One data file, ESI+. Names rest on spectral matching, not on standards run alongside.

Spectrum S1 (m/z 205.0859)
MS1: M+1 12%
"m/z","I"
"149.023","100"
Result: Composition C12H13O3+; not identified further. Estimated probability 0.99. RT 3.2 min. CE 30.
Assigned peaks: m/z 149.023 C8H5O3+ (loss of C4H8)

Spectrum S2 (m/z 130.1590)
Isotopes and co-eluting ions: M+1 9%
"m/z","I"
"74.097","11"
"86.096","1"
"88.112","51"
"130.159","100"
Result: Composition C8H20N+; not identified further. Class: Organonitrogen compounds. Estimated probability 1.00. RT 3.1 min. CE 30.
Assigned peaks: m/z 130.159 C8H20N+ precursor; m/z 88.112 C5H14N+ (loss of C3H6); m/z 74.097 C4H12N+ (loss of C4H8)

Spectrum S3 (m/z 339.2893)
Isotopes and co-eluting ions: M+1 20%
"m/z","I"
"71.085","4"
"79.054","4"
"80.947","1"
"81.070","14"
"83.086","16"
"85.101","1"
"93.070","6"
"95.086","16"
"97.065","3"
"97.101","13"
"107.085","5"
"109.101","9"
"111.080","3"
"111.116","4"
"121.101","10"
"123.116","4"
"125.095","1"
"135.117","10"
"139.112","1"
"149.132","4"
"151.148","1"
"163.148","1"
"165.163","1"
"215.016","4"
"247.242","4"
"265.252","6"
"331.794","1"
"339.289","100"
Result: Composition C21H39O3+; not identified further. Class: Glycerolipids. May be an in-source fragment. Estimated probability 1.00. RT 3.2 min. CE 30.
Assigned peaks: m/z 339.289 C21H39O3+ precursor; m/z 265.252 C18H33O+ (loss of C3H6O2); m/z 247.242 C18H31+ (loss of C3H8O3); m/z 165.163 C12H21+; m/z 163.148 C12H19+; m/z 151.148 C11H19+; m/z 149.132 C11H17+; m/z 139.112 C9H15O+; m/z 135.117 C10H15+; m/z 125.095 C8H13O+; m/z 123.116 C9H15+; m/z 121.101 C9H13+; m/z 111.116 C8H15+; m/z 111.080 C7H11O+; m/z 109.101 C8H13+; m/z 107.085 C8H11+; m/z 97.101 C7H13+; m/z 97.065 C6H9O+; m/z 95.086 C7H11+; m/z 93.070 C7H9+; m/z 85.101 C6H13+; m/z 83.086 C6H11+; m/z 81.070 C6H9+; m/z 79.054 C6H7+; m/z 71.085 C5H11+

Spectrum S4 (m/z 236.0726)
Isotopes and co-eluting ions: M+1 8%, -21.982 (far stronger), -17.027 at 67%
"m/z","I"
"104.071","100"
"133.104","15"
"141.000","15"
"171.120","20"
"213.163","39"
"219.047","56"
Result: No confident match or formula. RT 3.0 min. CE 30.

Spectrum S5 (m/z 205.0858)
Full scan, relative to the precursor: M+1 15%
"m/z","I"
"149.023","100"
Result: Composition C12H13O3+; not identified further. Estimated probability 0.99. RT 3.1 min. CE 30.
Assigned peaks: m/z 149.023 C8H5O3+ (loss of C4H8)

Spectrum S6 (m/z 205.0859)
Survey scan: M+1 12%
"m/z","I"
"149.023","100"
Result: Composition C12H13O3+; not identified further. Estimated probability 0.99. RT 3.0 min. CE 30.
Assigned peaks: m/z 149.023 C8H5O3+ (loss of C4H8)

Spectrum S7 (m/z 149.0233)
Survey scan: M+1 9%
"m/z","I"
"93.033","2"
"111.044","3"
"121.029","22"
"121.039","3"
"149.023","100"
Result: Composition C8H5O3+; not identified further. Estimated probability 1.00. RT 3.1 min. CE 30.
Assigned peaks: m/z 149.023 C8H5O3+ precursor; m/z 121.029 C7H5O2+ (loss of CO); m/z 93.033 C6H5O+ (loss of C2O2)

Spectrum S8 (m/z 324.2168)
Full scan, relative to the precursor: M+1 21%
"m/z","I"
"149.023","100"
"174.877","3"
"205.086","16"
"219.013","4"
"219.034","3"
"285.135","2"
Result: Composition C18H30NO4+; not identified further. Class: Benzene and substituted derivatives. Estimated probability 0.96. RT 3.1 min. CE 30.
Assigned peaks: m/z 149.023 C8H5O3+

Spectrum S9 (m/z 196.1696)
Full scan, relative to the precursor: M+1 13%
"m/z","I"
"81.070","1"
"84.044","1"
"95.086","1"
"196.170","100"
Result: Composition C12H22NO+; not identified further. Estimated probability 1.00. RT 3.2 min. CE 30.
Assigned peaks: m/z 196.170 C12H22NO+ precursor; m/z 95.086 C7H11+; m/z 84.044 C4H6NO+; m/z 81.070 C6H9+

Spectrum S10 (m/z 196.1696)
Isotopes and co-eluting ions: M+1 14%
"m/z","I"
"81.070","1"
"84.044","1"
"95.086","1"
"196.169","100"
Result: Composition C12H22NO+; not identified further. Estimated probability 1.00. RT 3.1 min. CE 30.
Assigned peaks: m/z 196.169 C12H22NO+ precursor; m/z 95.086 C7H11+; m/z 84.044 C4H6NO+; m/z 81.070 C6H9+

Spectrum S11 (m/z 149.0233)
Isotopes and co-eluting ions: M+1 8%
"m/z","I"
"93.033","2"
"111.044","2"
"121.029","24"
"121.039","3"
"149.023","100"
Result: Composition C8H5O3+; not identified further. Estimated probability 1.00. RT 3.1 min. CE 30.
Assigned peaks: m/z 149.023 C8H5O3+ precursor; m/z 121.029 C7H5O2+ (loss of CO); m/z 93.033 C6H5O+ (loss of C2O2)

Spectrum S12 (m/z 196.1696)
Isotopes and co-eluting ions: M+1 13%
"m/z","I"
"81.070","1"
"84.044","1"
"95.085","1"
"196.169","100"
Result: Composition C12H22NO+; not identified further. Estimated probability 1.00. RT 3.1 min. CE 30.
Assigned peaks: m/z 196.169 C12H22NO+ precursor; m/z 95.085 C7H11+; m/z 84.044 C4H6NO+; m/z 81.070 C6H9+

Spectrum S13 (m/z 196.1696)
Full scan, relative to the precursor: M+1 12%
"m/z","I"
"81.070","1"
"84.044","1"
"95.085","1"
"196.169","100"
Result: Composition C12H22NO+; not identified further. Estimated probability 1.00. RT 3.0 min. CE 30.
Assigned peaks: m/z 196.169 C12H22NO+ precursor; m/z 95.085 C7H11+; m/z 84.044 C4H6NO+; m/z 81.070 C6H9+

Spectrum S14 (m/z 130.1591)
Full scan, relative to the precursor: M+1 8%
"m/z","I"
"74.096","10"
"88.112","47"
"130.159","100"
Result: Composition C8H20N+; not identified further. Estimated probability 1.00. RT 3.0 min. CE 30.
Assigned peaks: m/z 130.159 C8H20N+ precursor; m/z 88.112 C5H14N+ (loss of C3H6); m/z 74.096 C4H12N+ (loss of C4H8)

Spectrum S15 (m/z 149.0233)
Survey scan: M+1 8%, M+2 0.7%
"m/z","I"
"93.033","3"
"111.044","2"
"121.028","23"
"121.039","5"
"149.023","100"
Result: Composition C8H5O3+; not identified further. Estimated probability 1.00. RT 3.0 min. CE 30.
Assigned peaks: m/z 149.023 C8H5O3+ precursor; m/z 121.028 C7H5O2+ (loss of CO); m/z 93.033 C6H5O+ (loss of C2O2)

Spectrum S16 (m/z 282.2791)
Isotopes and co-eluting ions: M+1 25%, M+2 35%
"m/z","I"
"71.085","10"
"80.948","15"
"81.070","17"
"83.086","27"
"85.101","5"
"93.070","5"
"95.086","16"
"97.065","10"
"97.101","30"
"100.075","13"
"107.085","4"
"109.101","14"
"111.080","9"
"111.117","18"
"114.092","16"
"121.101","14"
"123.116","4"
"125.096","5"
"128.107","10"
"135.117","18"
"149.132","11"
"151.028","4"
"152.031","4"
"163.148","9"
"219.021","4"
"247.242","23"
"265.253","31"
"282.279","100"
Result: Level 3: C18H35NO | [M+H]+ | FA 18:1 amide or isomer. RT 3.1 min. CE 30.
Assigned peaks: m/z 282.279 C18H36NO+ precursor; m/z 265.253 C18H33O+ (loss of NH3); m/z 247.242 C18H31+ (loss of H2O + NH3); m/z 149.132 C11H17+; m/z 135.117 C10H15+; m/z 128.107 C7H14NO+; m/z 125.096 C8H13O+; m/z 123.116 C9H15+; m/z 121.101 C9H13+; m/z 114.092 C6H12NO+; m/z 111.117 C8H15+; m/z 111.080 C7H11O+; m/z 109.101 C8H13+; m/z 107.085 C8H11+; m/z 100.075 C5H10NO+; m/z 97.101 C7H13+; m/z 97.065 C6H9O+; m/z 95.086 C7H11+; m/z 85.101 C6H13+; m/z 83.086 C6H11+; m/z 81.070 C6H9+; m/z 71.085 C5H11+

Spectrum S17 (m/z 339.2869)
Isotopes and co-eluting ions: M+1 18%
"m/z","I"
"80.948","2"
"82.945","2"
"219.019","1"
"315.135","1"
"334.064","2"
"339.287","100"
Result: No annotation. RT 3.0 min. CE 30.

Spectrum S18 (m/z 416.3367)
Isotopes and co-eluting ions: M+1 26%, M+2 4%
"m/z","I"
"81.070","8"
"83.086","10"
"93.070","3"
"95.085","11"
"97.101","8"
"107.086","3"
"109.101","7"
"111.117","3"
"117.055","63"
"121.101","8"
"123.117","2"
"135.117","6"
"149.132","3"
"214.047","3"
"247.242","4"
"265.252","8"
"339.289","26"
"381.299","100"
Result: Composition C23H46NO5+; not identified further. Class: Glycerolipids. Estimated probability 1.00. RT 3.1 min. CE 30.
Assigned peaks: m/z 381.299 C23H41O4+ (loss of H2O + NH3); m/z 339.289 C21H39O3+ (loss of C2H7NO2); m/z 265.252 C18H33O+; m/z 135.117 C10H15+; m/z 121.101 C9H13+; m/z 117.055 C5H9O3+; m/z 109.101 C8H13+; m/z 97.101 C7H13+; m/z 95.085 C7H11+; m/z 83.086 C6H11+; m/z 81.070 C6H9+

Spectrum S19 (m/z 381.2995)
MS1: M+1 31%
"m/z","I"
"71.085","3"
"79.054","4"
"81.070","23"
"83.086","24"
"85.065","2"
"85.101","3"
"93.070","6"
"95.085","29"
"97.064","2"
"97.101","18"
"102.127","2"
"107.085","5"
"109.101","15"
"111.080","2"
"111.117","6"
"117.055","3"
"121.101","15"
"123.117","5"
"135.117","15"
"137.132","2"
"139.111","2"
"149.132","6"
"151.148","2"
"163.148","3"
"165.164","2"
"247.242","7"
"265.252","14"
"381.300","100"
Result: Composition C23H41O4+; not identified further. Class: Glycerolipids. Estimated probability 1.00. RT 3.1 min. CE 30.
Assigned peaks: m/z 381.300 C23H41O4+ precursor; m/z 265.252 C18H33O+; m/z 247.242 C18H31+; m/z 165.164 C12H21+; m/z 163.148 C12H19+; m/z 151.148 C11H19+; m/z 149.132 C11H17+; m/z 139.111 C9H15O+; m/z 137.132 C10H17+; m/z 135.117 C10H15+; m/z 123.117 C9H15+; m/z 121.101 C9H13+; m/z 117.055 C5H9O3+; m/z 111.117 C8H15+; m/z 111.080 C7H11O+; m/z 109.101 C8H13+; m/z 107.085 C8H11+; m/z 97.101 C7H13+; m/z 97.064 C6H9O+; m/z 95.085 C7H11+; m/z 93.070 C7H9+; m/z 85.101 C6H13+; m/z 85.065 C5H9O+; m/z 83.086 C6H11+; m/z 81.070 C6H9+; m/z 79.054 C6H7+; m/z 71.085 C5H11+

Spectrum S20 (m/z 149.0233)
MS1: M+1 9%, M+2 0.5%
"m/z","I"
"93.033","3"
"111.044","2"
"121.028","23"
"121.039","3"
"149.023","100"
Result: Composition C8H5O3+; not identified further. Estimated probability 1.00. RT 3.2 min. CE 30.
Assigned peaks: m/z 149.023 C8H5O3+ precursor; m/z 121.028 C7H5O2+ (loss of CO); m/z 93.033 C6H5O+ (loss of C2O2)

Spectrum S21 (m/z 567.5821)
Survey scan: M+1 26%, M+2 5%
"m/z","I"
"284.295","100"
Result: Composition C36H75N2O2+; not identified further. Estimated probability 0.91. RT 3.1 min. CE 30.
Assigned peaks: m/z 284.295 C18H38NO+

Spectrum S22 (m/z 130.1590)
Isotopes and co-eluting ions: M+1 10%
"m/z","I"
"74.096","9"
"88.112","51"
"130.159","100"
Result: Composition C8H20N+; not identified further. Class: Organonitrogen compounds. Estimated probability 1.00. RT 3.2 min. CE 30.
Assigned peaks: m/z 130.159 C8H20N+ precursor; m/z 88.112 C5H14N+ (loss of C3H6); m/z 74.096 C4H12N+ (loss of C4H8)

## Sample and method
Species: Homo sapiens
Mass spectrometer: Thermo Q Exactive HF hybrid Orbitrap
Study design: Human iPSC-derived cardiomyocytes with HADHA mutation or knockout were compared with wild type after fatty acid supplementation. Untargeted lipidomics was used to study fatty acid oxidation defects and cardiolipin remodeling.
Sample: mass range: lowmz; treatment: fatty acid supplementation; material: iPSC-derived cardiomyocytes; genotype: HADHA knockout; time: 6 days; method: reversed phase C18, positive mode
Title: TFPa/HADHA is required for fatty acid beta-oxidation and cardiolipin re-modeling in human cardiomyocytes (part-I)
